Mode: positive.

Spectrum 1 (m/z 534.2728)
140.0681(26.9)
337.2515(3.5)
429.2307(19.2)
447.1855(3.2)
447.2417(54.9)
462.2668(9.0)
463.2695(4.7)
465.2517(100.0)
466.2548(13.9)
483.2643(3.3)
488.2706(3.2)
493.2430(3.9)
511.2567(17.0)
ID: Not annotated. Eluted at 276 s.

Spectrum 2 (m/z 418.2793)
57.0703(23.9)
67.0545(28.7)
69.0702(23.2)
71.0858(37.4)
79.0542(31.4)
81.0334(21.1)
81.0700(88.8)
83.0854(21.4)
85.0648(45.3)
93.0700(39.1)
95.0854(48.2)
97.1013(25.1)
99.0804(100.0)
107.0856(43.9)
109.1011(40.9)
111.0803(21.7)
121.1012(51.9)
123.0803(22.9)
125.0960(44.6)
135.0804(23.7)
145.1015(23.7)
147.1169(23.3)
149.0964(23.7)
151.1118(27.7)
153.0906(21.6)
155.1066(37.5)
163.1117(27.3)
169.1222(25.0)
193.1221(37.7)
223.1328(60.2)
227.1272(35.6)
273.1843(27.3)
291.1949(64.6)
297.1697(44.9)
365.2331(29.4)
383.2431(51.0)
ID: C21H40NO7+; most likely C21H36O7 as [M+NH4]+. No structure assigned. (p = 0.97). Eluted at 276 s.
Annotated peaks: 383.2431 C21H35O6+ | 365.2331 C21H33O5+ | 291.1949 C18H27O3+ | 273.1843 C18H25O2+ | 227.1272 C12H19O4+ | 223.1328 C13H19O3+ | 193.1221 C12H17O2+ | 169.1222 C10H17O2+ | 163.1117 C11H15O+ | 155.1066 C9H15O2+ | 153.0906 C9H13O2+ | 151.1118 C10H15O+ | 149.0964 C10H13O+ | 147.1169 C11H15+ | 145.1015 C11H13+ | 135.0804 C9H11O+ | 125.0960 C8H13O+ | 123.0803 C8H11O+ | 121.1012 C9H13+ | 111.0803 C7H11O+ | 109.1011 C8H13+ | 107.0856 C8H11+ | 99.0804 C6H11O+ | 97.1013 C7H13+ | 95.0854 C7H11+ | 93.0700 C7H9+ | 85.0648 C5H9O+ | 83.0854 C6H11+ | 81.0700 C6H9+ | 81.0334 C5H5O+ | 79.0542 C6H7+ | 71.0858 C5H11+ | 69.0702 C5H9+ | 67.0545 C5H7+ | 57.0703 C4H9+

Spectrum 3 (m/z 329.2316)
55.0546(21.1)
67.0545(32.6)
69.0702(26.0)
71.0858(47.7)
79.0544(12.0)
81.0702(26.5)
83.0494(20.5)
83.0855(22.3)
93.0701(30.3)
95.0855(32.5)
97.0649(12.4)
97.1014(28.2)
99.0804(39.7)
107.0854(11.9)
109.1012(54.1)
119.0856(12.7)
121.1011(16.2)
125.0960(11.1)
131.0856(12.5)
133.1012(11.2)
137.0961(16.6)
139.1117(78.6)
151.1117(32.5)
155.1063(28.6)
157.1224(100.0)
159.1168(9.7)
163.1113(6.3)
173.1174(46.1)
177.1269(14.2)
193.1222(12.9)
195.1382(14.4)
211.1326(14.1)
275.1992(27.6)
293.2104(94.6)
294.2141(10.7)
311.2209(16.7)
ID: C18H33O5+; most likely C18H32O5 as [M+H]+. No structure assigned. (p = 0.83). Eluted at 282 s.
Annotated peaks: 311.2209 C18H31O4+ | 293.2104 C18H29O3+ | 211.1326 C12H19O3+ | 195.1382 C12H19O2+ | 177.1269 C12H17O+ | 173.1174 C9H17O3+ | 163.1113 C11H15O+ | 159.1168 C12H15+ | 157.1224 C9H17O2+ | 155.1063 C9H15O2+ | 151.1117 C10H15O+ | 139.1117 C9H15O+ | 137.0961 C9H13O+ | 133.1012 C10H13+ | 131.0856 C10H11+ | 125.0960 C8H13O+ | 121.1011 C9H13+ | 119.0856 C9H11+ | 109.1012 C8H13+ | 107.0854 C8H11+ | 99.0804 C6H11O+ | 97.1014 C7H13+ | 97.0649 C6H9O+ | 95.0855 C7H11+ | 93.0701 C7H9+ | 83.0855 C6H11+ | 83.0494 C5H7O+ | 81.0702 C6H9+ | 79.0544 C6H7+ | 71.0858 C5H11+ | 69.0702 C5H9+ | 67.0545 C5H7+ | 55.0546 C4H7+

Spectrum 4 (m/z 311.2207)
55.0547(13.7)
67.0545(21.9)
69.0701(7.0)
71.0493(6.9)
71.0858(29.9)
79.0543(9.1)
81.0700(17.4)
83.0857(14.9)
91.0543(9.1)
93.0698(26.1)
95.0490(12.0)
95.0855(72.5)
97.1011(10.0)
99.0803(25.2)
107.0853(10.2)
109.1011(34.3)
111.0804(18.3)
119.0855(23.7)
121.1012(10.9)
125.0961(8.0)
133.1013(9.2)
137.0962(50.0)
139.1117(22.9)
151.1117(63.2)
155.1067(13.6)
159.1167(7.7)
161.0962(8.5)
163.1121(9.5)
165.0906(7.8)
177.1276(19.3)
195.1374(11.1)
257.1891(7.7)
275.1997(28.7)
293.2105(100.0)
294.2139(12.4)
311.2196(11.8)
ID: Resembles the [M+H-H2O]+ spectrum of FA 18:1;O2 (m/z 297.2424); the precursor differs by +O -H2. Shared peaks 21, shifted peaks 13. Ion formula C18H31O4+. Treat the relationship as a lead only. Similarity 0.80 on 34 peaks. May be an in-source fragment of scan 3. Eluted at 283 s.
Annotated peaks: 311.2196 C18H31O4+ precursor | 293.2105 C18H29O3+ | 275.1997 C18H27O2+ | 257.1891 C18H25O+ | 195.1374 C12H19O2+ | 177.1276 C12H17O+ | 165.0906 C10H13O2+ | 163.1121 C11H15O+ | 161.0962 C11H13O+ | 159.1167 C12H15+ | 151.1117 C10H15O+ | 137.0962 C9H13O+ | 133.1013 C10H13+ | 121.1012 C9H13+ | 119.0855 C9H11+ | 111.0804 C7H11O+ | 109.1011 C8H13+ | 107.0853 C8H11+ | 99.0803 C6H11O+ | 97.1011 C7H13+ | 95.0855 C7H11+ | 95.0490 C6H7O+ | 93.0698 C7H9+ | 91.0543 C7H7+ | 83.0857 C6H11+ | 81.0700 C6H9+ | 79.0543 C6H7+ | 71.0858 C5H11+ | 71.0493 C4H7O+ | 69.0701 C5H9+ | 67.0545 C5H7+ | 55.0547 C4H7+

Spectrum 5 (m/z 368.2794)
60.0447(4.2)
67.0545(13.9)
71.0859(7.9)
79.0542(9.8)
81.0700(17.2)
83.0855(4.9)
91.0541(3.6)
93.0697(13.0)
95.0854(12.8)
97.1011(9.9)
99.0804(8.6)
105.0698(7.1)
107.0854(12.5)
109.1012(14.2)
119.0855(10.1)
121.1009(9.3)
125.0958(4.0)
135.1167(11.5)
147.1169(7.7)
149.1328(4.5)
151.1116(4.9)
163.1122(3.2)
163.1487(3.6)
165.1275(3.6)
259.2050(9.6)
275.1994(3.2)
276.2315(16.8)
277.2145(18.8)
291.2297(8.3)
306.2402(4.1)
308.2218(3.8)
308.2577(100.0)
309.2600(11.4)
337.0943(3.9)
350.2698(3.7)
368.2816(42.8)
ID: Composition C21H38NO4+; not identified further. (p = 1.00). Eluted at 288 s.
Annotated peaks: 368.2816 C21H38NO4+ precursor | 308.2577 C19H34NO2+ | 276.2315 C18H30NO+ | 259.2050 C18H27O+ | 151.1116 C10H15O+ | 149.1328 C11H17+ | 147.1169 C11H15+ | 135.1167 C10H15+ | 121.1009 C9H13+ | 119.0855 C9H11+ | 109.1012 C8H13+ | 107.0854 C8H11+ | 105.0698 C8H9+ | 99.0804 C6H11O+ | 97.1011 C7H13+ | 95.0854 C7H11+ | 93.0697 C7H9+ | 83.0855 C6H11+ | 81.0700 C6H9+ | 79.0542 C6H7+ | 71.0859 C5H11+ | 67.0545 C5H7+ | 60.0447 C2H6NO+

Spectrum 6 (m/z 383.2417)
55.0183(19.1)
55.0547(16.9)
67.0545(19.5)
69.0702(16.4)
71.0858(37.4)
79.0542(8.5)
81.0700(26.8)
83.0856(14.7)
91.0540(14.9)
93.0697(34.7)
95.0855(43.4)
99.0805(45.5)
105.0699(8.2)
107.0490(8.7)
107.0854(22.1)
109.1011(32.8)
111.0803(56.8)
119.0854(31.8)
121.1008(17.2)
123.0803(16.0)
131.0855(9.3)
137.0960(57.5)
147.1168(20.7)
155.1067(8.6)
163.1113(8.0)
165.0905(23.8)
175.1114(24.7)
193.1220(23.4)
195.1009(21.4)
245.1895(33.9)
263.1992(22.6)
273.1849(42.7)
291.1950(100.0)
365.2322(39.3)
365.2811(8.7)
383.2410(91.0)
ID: Composition C21H35O6+; not identified further. (p = 0.95). Eluted at 290 s.
Annotated peaks: 383.2410 C21H35O6+ precursor | 365.2322 C21H33O5+ | 291.1950 C18H27O3+ | 273.1849 C18H25O2+ | 245.1895 C17H25O+ | 195.1009 C11H15O3+ | 193.1220 C12H17O2+ | 175.1114 C12H15O+ | 165.0905 C10H13O2+ | 163.1113 C11H15O+ | 155.1067 C9H15O2+ | 147.1168 C11H15+ | 137.0960 C9H13O+ | 131.0855 C10H11+ | 123.0803 C8H11O+ | 121.1008 C9H13+ | 119.0854 C9H11+ | 111.0803 C7H11O+ | 109.1011 C8H13+ | 107.0854 C8H11+ | 107.0490 C7H7O+ | 105.0699 C8H9+ | 99.0805 C6H11O+ | 95.0855 C7H11+ | 93.0697 C7H9+ | 91.0540 C7H7+ | 83.0856 C6H11+ | 81.0700 C6H9+ | 79.0542 C6H7+ | 71.0858 C5H11+ | 69.0702 C5H9+ | 67.0545 C5H7+ | 55.0547 C4H7+ | 55.0183 C3H3O+

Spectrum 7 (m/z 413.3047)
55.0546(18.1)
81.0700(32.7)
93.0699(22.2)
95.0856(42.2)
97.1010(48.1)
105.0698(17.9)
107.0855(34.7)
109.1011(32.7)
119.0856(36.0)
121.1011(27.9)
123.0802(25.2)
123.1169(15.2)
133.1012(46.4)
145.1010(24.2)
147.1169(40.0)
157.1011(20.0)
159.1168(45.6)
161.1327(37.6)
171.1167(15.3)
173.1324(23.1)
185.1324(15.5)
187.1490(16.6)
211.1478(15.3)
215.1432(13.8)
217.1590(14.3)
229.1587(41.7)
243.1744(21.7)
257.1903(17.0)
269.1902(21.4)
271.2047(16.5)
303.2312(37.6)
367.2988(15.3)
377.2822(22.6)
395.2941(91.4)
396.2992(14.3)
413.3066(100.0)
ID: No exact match. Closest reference: Elemonic acid, CC(C)=CCCC(C(=O)O)C1CCC2(C)C3=C(CCC12C)C1(C)CCC(=O)C(C)(C)C1CC3 ([M+H]+ 455.3520), shifted by -42.0470 (-C3H6). (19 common, 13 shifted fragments) Ion C27H41O3+, neutral C27H40O3. Treat the relationship as a lead only. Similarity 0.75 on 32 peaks. Eluted at 292 s.
Annotated peaks: 413.3066 C27H41O3+ precursor | 395.2941 C27H39O2+ | 377.2822 C27H37O+ | 367.2988 C26H39O+ | 271.2047 C19H27O+ | 269.1902 C19H25O+ | 257.1903 C18H25O+ | 229.1587 C16H21O+ | 215.1432 C15H19O+ | 187.1490 C14H19+ | 185.1324 C14H17+ | 173.1324 C13H17+ | 171.1167 C13H15+ | 161.1327 C12H17+ | 159.1168 C12H15+ | 157.1011 C12H13+ | 147.1169 C11H15+ | 145.1010 C11H13+ | 133.1012 C10H13+ | 123.1169 C9H15+ | 121.1011 C9H13+ | 119.0856 C9H11+ | 109.1011 C8H13+ | 107.0855 C8H11+ | 105.0698 C8H9+ | 95.0856 C7H11+ | 93.0699 C7H9+ | 81.0700 C6H9+ | 55.0546 C4H7+

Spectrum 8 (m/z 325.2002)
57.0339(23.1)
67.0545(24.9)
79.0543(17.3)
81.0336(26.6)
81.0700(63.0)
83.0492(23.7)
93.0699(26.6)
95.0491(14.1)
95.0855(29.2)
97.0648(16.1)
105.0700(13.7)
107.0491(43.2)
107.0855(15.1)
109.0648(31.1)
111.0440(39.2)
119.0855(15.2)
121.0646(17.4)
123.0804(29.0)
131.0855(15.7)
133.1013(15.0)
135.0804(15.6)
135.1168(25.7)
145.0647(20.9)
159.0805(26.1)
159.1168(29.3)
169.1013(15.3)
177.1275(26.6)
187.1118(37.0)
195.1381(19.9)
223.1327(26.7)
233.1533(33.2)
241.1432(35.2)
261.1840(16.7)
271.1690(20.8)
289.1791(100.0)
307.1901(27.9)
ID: Composition C18H29O5+; not identified further. (p = 0.99). Eluted at 294 s.
Annotated peaks: 307.1901 C18H27O4+ | 289.1791 C18H25O3+ | 271.1690 C18H23O2+ | 261.1840 C17H25O2+ | 241.1432 C13H21O4+ | 233.1533 C15H21O2+ | 223.1327 C13H19O3+ | 195.1381 C12H19O2+ | 177.1275 C12H17O+ | 169.1013 C13H13+ | 159.1168 C12H15+ | 159.0805 C11H11O+ | 145.0647 C10H9O+ | 135.1168 C10H15+ | 135.0804 C9H11O+ | 133.1013 C10H13+ | 131.0855 C10H11+ | 123.0804 C8H11O+ | 121.0646 C8H9O+ | 119.0855 C9H11+ | 111.0440 C6H7O2+ | 109.0648 C7H9O+ | 107.0855 C8H11+ | 107.0491 C7H7O+ | 105.0700 C8H9+ | 97.0648 C6H9O+ | 95.0855 C7H11+ | 95.0491 C6H7O+ | 93.0699 C7H9+ | 83.0492 C5H7O+ | 81.0700 C6H9+ | 81.0336 C5H5O+ | 79.0543 C6H7+ | 67.0545 C5H7+ | 57.0339 C3H5O+

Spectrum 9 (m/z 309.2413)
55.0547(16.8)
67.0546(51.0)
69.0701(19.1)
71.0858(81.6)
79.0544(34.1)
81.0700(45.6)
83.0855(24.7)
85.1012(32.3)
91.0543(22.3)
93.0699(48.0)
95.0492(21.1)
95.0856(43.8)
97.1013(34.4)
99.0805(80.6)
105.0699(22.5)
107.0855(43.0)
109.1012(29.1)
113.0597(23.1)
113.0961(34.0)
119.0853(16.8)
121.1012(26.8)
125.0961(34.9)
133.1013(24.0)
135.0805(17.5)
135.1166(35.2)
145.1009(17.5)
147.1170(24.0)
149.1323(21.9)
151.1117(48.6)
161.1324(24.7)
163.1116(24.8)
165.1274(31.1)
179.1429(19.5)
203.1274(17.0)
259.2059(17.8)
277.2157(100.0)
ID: Composition C19H33O3+; not identified further. (p = 1.00). Eluted at 305 s.
Annotated peaks: 277.2157 C18H29O2+ | 259.2059 C18H27O+ | 179.1429 C12H19O+ | 165.1274 C11H17O+ | 163.1116 C11H15O+ | 161.1324 C12H17+ | 151.1117 C10H15O+ | 149.1323 C11H17+ | 147.1170 C11H15+ | 145.1009 C11H13+ | 135.1166 C10H15+ | 135.0805 C9H11O+ | 133.1013 C10H13+ | 125.0961 C8H13O+ | 121.1012 C9H13+ | 119.0853 C9H11+ | 113.0961 C7H13O+ | 113.0597 C6H9O2+ | 109.1012 C8H13+ | 107.0855 C8H11+ | 105.0699 C8H9+ | 99.0805 C6H11O+ | 97.1013 C7H13+ | 95.0856 C7H11+ | 95.0492 C6H7O+ | 93.0699 C7H9+ | 91.0543 C7H7+ | 85.1012 C6H13+ | 83.0855 C6H11+ | 81.0700 C6H9+ | 79.0544 C6H7+ | 71.0858 C5H11+ | 69.0701 C5H9+ | 67.0546 C5H7+ | 55.0547 C4H7+

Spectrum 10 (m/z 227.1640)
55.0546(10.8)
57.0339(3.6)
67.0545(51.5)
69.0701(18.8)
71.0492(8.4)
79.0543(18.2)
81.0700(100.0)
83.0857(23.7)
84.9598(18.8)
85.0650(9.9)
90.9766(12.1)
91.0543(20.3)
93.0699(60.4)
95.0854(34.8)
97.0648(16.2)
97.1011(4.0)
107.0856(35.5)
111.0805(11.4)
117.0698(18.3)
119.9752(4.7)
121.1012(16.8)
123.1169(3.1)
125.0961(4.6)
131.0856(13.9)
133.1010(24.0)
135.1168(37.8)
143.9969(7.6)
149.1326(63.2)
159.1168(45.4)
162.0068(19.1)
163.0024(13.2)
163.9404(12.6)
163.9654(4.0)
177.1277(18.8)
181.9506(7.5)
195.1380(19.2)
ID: C13H23O3+; most likely C13H22O3 as [M+H]+. No structure assigned. (p = 0.77). Eluted at 307 s.
Annotated peaks: 195.1380 C12H19O2+ | 177.1277 C12H17O+ | 159.1168 C12H15+ | 149.1326 C11H17+ | 135.1168 C10H15+ | 133.1010 C10H13+ | 131.0856 C10H11+ | 125.0961 C8H13O+ | 121.1012 C9H13+ | 117.0698 C9H9+ | 111.0805 C7H11O+ | 107.0856 C8H11+ | 97.0648 C6H9O+ | 95.0854 C7H11+ | 93.0699 C7H9+ | 91.0543 C7H7+ | 85.0650 C5H9O+ | 83.0857 C6H11+ | 81.0700 C6H9+ | 79.0543 C6H7+ | 71.0492 C4H7O+ | 69.0701 C5H9+ | 67.0545 C5H7+ | 55.0546 C4H7+

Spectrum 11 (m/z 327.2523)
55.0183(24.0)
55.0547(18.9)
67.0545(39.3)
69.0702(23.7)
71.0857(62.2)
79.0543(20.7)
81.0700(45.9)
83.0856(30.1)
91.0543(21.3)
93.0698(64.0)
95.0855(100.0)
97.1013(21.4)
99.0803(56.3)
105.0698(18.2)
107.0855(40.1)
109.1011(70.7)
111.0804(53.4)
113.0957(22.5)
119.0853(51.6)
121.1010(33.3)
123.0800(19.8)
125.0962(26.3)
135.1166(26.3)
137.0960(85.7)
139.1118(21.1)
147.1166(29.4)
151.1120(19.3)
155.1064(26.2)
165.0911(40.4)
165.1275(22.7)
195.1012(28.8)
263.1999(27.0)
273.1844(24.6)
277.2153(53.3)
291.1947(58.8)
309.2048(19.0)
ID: C19H35O4+; most likely C19H34O4 as [M+H]+. No structure assigned. (p = 0.76). Eluted at 307 s.
Annotated peaks: 277.2153 C18H29O2+ | 263.1999 C17H27O2+ | 165.1275 C11H17O+ | 165.0911 C10H13O2+ | 155.1064 C9H15O2+ | 151.1120 C10H15O+ | 147.1166 C11H15+ | 139.1118 C9H15O+ | 137.0960 C9H13O+ | 135.1166 C10H15+ | 125.0962 C8H13O+ | 123.0800 C8H11O+ | 121.1010 C9H13+ | 119.0853 C9H11+ | 113.0957 C7H13O+ | 111.0804 C7H11O+ | 109.1011 C8H13+ | 107.0855 C8H11+ | 105.0698 C8H9+ | 99.0803 C6H11O+ | 97.1013 C7H13+ | 95.0855 C7H11+ | 93.0698 C7H9+ | 91.0543 C7H7+ | 83.0856 C6H11+ | 81.0700 C6H9+ | 79.0543 C6H7+ | 71.0857 C5H11+ | 69.0702 C5H9+ | 67.0545 C5H7+ | 55.0547 C4H7+ | 55.0183 C3H3O+

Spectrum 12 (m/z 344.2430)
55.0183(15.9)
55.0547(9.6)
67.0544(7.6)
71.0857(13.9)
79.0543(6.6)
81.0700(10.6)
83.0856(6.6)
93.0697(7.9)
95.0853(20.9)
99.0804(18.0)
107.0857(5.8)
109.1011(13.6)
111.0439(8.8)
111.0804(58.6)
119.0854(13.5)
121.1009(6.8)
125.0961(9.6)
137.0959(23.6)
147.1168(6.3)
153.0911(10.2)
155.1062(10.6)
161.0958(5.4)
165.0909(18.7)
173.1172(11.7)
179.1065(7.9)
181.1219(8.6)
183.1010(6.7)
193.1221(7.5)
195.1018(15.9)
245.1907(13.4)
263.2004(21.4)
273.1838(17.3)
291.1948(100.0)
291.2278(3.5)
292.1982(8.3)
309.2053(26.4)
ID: C18H34NO5+; most likely C18H30O5 as [M+NH4]+. No structure assigned. (p = 0.99). Eluted at 309 s.
Annotated peaks: 309.2053 C18H29O4+ | 291.1948 C18H27O3+ | 273.1838 C18H25O2+ | 263.2004 C17H27O2+ | 245.1907 C17H25O+ | 183.1010 C10H15O3+ | 181.1219 C11H17O2+ | 179.1065 C11H15O2+ | 173.1172 C9H17O3+ | 165.0909 C10H13O2+ | 161.0958 C11H13O+ | 155.1062 C9H15O2+ | 153.0911 C9H13O2+ | 147.1168 C11H15+ | 137.0959 C9H13O+ | 125.0961 C8H13O+ | 121.1009 C9H13+ | 119.0854 C9H11+ | 111.0804 C7H11O+ | 111.0439 C6H7O2+ | 109.1011 C8H13+ | 107.0857 C8H11+ | 99.0804 C6H11O+ | 95.0853 C7H11+ | 93.0697 C7H9+ | 83.0856 C6H11+ | 81.0700 C6H9+ | 79.0543 C6H7+ | 71.0857 C5H11+ | 67.0544 C5H7+ | 55.0547 C4H7+ | 55.0183 C3H3O+

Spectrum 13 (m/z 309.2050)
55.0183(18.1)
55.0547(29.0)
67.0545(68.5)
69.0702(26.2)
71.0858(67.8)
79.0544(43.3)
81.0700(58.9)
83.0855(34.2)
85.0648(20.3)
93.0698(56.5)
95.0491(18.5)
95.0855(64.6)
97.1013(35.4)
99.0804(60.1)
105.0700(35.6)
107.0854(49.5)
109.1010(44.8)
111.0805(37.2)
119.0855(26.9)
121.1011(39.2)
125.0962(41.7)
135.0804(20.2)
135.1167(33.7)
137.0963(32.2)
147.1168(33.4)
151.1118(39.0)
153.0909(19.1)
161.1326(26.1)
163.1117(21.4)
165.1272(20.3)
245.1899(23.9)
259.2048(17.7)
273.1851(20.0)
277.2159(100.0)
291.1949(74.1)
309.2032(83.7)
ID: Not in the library, but it fragments like FA 18:3;O offset by +13.9793 = +O -H2. (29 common, 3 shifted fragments) Ion C18H29O4+, neutral C18H28O4. Likely change: CH2 oxidized to a carbonyl. The scaffold is a hypothesis. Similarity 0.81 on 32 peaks. May be an in-source fragment of scan 11. Eluted at 310 s.
Annotated peaks: 309.2032 C18H29O4+ precursor | 291.1949 C18H27O3+ | 165.1272 C11H17O+ | 163.1117 C11H15O+ | 161.1326 C12H17+ | 151.1118 C10H15O+ | 147.1168 C11H15+ | 137.0963 C9H13O+ | 135.1167 C10H15+ | 135.0804 C9H11O+ | 125.0962 C8H13O+ | 121.1011 C9H13+ | 119.0855 C9H11+ | 111.0805 C7H11O+ | 109.1010 C8H13+ | 107.0854 C8H11+ | 105.0700 C8H9+ | 99.0804 C6H11O+ | 97.1013 C7H13+ | 95.0855 C7H11+ | 95.0491 C6H7O+ | 93.0698 C7H9+ | 85.0648 C5H9O+ | 83.0855 C6H11+ | 81.0700 C6H9+ | 79.0544 C6H7+ | 71.0858 C5H11+ | 69.0702 C5H9+ | 67.0545 C5H7+ | 55.0547 C4H7+

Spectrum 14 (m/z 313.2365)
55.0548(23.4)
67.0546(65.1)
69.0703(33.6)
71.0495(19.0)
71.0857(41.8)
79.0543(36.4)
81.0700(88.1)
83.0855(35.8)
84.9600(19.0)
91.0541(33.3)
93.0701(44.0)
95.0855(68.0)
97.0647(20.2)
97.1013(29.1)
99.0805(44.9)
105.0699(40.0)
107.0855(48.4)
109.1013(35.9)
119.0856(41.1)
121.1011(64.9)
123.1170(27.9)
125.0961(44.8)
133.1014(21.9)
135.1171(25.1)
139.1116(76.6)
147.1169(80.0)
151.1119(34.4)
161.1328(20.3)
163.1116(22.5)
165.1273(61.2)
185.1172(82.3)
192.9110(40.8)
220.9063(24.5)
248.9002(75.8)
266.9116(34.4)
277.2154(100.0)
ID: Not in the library, but it fragments like FA 18:3;O offset by +18.0106 = +H2O. (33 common, 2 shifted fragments) That gives C18H33O4+. The scaffold is a hypothesis. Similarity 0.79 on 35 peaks. Eluted at 326 s.
Annotated peaks: 277.2154 C18H29O2+ | 165.1273 C11H17O+ | 163.1116 C11H15O+ | 161.1328 C12H17+ | 151.1119 C10H15O+ | 147.1169 C11H15+ | 139.1116 C9H15O+ | 135.1171 C10H15+ | 133.1014 C10H13+ | 125.0961 C8H13O+ | 123.1170 C9H15+ | 121.1011 C9H13+ | 119.0856 C9H11+ | 109.1013 C8H13+ | 107.0855 C8H11+ | 105.0699 C8H9+ | 99.0805 C6H11O+ | 97.1013 C7H13+ | 97.0647 C6H9O+ | 95.0855 C7H11+ | 93.0701 C7H9+ | 91.0541 C7H7+ | 83.0855 C6H11+ | 81.0700 C6H9+ | 79.0543 C6H7+ | 71.0857 C5H11+ | 71.0495 C4H7O+ | 69.0703 C5H9+ | 67.0546 C5H7+ | 55.0548 C4H7+

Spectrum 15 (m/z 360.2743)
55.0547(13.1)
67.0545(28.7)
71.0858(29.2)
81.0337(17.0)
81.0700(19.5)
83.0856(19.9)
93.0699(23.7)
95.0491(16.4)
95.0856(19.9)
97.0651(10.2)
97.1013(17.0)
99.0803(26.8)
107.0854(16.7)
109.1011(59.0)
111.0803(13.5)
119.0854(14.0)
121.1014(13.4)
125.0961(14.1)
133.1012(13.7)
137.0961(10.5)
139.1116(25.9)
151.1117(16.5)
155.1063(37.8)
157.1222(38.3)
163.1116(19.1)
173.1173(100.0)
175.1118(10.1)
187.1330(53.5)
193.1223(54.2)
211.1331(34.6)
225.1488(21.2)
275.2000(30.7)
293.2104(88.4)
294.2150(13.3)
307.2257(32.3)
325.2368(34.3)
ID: C19H38NO5+; most likely C19H34O5 as [M+NH4]+. No structure assigned. Class: Fatty Acyls. (p = 0.98). Eluted at 327 s.
Annotated peaks: 325.2368 C19H33O4+ | 307.2257 C19H31O3+ | 293.2104 C18H29O3+ | 275.2000 C18H27O2+ | 193.1223 C12H17O2+ | 187.1330 C10H19O3+ | 175.1118 C12H15O+ | 173.1173 C9H17O3+ | 163.1116 C11H15O+ | 157.1222 C9H17O2+ | 155.1063 C9H15O2+ | 151.1117 C10H15O+ | 139.1116 C9H15O+ | 137.0961 C9H13O+ | 133.1012 C10H13+ | 125.0961 C8H13O+ | 121.1014 C9H13+ | 119.0854 C9H11+ | 111.0803 C7H11O+ | 109.1011 C8H13+ | 107.0854 C8H11+ | 99.0803 C6H11O+ | 97.1013 C7H13+ | 97.0651 C6H9O+ | 95.0856 C7H11+ | 95.0491 C6H7O+ | 93.0699 C7H9+ | 83.0856 C6H11+ | 81.0700 C6H9+ | 81.0337 C5H5O+ | 71.0858 C5H11+ | 67.0545 C5H7+ | 55.0547 C4H7+

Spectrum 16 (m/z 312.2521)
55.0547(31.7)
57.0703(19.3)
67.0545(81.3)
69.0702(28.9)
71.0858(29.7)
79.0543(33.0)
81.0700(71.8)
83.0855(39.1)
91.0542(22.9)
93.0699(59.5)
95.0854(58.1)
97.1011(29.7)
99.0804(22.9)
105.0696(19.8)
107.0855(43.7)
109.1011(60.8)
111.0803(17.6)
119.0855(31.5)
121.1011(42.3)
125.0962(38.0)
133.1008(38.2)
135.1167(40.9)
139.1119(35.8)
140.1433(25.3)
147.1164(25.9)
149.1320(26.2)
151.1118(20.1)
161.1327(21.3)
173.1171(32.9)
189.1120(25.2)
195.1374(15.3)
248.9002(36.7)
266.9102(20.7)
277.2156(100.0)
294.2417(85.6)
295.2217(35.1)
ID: Composition C18H34NO3+; not identified further. (p = 0.99). Eluted at 336 s.
Annotated peaks: 294.2417 C18H32NO2+ | 277.2156 C18H29O2+ | 195.1374 C12H19O2+ | 173.1171 C9H17O3+ | 161.1327 C12H17+ | 151.1118 C10H15O+ | 149.1320 C11H17+ | 147.1164 C11H15+ | 140.1433 C9H18N+ | 139.1119 C9H15O+ | 135.1167 C10H15+ | 133.1008 C10H13+ | 125.0962 C8H13O+ | 121.1011 C9H13+ | 119.0855 C9H11+ | 111.0803 C7H11O+ | 109.1011 C8H13+ | 107.0855 C8H11+ | 105.0696 C8H9+ | 99.0804 C6H11O+ | 97.1011 C7H13+ | 95.0854 C7H11+ | 93.0699 C7H9+ | 91.0542 C7H7+ | 83.0855 C6H11+ | 81.0700 C6H9+ | 79.0543 C6H7+ | 71.0858 C5H11+ | 69.0702 C5H9+ | 67.0545 C5H7+ | 57.0703 C4H9+ | 55.0547 C4H7+

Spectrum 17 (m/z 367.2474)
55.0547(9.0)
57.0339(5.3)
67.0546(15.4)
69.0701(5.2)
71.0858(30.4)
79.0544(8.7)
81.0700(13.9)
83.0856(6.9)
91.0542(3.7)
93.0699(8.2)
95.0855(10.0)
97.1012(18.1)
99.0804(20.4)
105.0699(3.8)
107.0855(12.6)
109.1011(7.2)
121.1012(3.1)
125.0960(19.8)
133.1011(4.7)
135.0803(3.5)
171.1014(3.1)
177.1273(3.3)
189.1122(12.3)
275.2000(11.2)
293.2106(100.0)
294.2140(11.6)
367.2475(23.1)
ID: Composition C21H35O5+; not identified further. (p = 0.96). Eluted at 337 s.
Annotated peaks: 367.2475 C21H35O5+ precursor | 293.2106 C18H29O3+ | 275.2000 C18H27O2+ | 189.1122 C9H17O4+ | 133.1011 C10H13+ | 125.0960 C8H13O+ | 109.1011 C8H13+ | 107.0855 C8H11+ | 99.0804 C6H11O+ | 97.1012 C7H13+ | 95.0855 C7H11+ | 93.0699 C7H9+ | 83.0856 C6H11+ | 81.0700 C6H9+ | 79.0544 C6H7+ | 71.0858 C5H11+ | 69.0701 C5H9+ | 67.0546 C5H7+ | 57.0339 C3H5O+ | 55.0547 C4H7+

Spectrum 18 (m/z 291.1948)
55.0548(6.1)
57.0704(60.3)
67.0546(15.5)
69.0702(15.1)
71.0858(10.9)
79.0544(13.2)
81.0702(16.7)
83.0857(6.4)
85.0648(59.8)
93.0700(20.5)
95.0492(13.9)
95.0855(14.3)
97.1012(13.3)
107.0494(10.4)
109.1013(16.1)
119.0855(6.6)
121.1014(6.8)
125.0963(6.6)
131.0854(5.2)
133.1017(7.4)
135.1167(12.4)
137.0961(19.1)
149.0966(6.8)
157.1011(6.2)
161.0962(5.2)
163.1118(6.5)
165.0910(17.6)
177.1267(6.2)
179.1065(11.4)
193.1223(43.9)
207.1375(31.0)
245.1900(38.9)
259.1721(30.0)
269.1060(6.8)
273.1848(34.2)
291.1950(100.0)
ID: Composition C18H27O3+; not identified further. (p = 0.99). Eluted at 337 s.
Annotated peaks: 291.1950 C18H27O3+ precursor | 273.1848 C18H25O2+ | 245.1900 C17H25O+ | 207.1375 C13H19O2+ | 193.1223 C12H17O2+ | 179.1065 C11H15O2+ | 177.1267 C12H17O+ | 165.0910 C10H13O2+ | 163.1118 C11H15O+ | 161.0962 C11H13O+ | 157.1011 C12H13+ | 149.0966 C10H13O+ | 137.0961 C9H13O+ | 135.1167 C10H15+ | 133.1017 C10H13+ | 131.0854 C10H11+ | 125.0963 C8H13O+ | 121.1014 C9H13+ | 119.0855 C9H11+ | 109.1013 C8H13+ | 107.0494 C7H7O+ | 97.1012 C7H13+ | 95.0855 C7H11+ | 95.0492 C6H7O+ | 93.0700 C7H9+ | 85.0648 C5H9O+ | 83.0857 C6H11+ | 81.0702 C6H9+ | 79.0544 C6H7+ | 71.0858 C5H11+ | 69.0702 C5H9+ | 67.0546 C5H7+ | 57.0704 C4H9+ | 55.0548 C4H7+

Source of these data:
Species: Mus musculus
MS platform: Q Exactive
Preparation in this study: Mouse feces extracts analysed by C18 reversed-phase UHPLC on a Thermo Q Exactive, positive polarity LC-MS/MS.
Sample: material: feces; medium: high-fat diet
Dataset: SEED - Fpr1
Accession: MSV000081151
